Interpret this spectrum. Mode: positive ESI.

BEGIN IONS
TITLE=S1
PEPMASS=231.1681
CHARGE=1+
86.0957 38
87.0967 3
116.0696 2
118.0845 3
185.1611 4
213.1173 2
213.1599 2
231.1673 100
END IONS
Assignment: Likely formula C11H22N2O3 ([M+H]+, ion C11H23N2O3+). RT = 50 s.
Peak formulas, by exact mass: m/z 86.0957 C5H12N+; m/z 116.0696 C5H10NO2+; m/z 118.0845 C5H12NO2+; m/z 213.1599 C11H21N2O2+; m/z 231.1673 precursor
Possible structures for C11H22N2O3 [M+H]+ (probability): CCCCNCC(=O)NC(C(=O)O)C(C)C, p=13%; other, p=87%

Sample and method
Species: Staphylococcus lugdunensis
Instrument: maXis
Study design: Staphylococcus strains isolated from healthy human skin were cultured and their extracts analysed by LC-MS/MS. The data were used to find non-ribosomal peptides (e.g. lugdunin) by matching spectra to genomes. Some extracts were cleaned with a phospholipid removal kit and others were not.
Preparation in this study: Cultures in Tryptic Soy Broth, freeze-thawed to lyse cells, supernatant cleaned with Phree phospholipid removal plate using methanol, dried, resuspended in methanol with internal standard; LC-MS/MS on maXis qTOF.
Medium: Tryptic Soy Broth
Setting: healthy human skin isolate
Material: bacterial culture supernatant extract
Extract: methanol
Study: Staphylococcus healthy skin isolates
Accession: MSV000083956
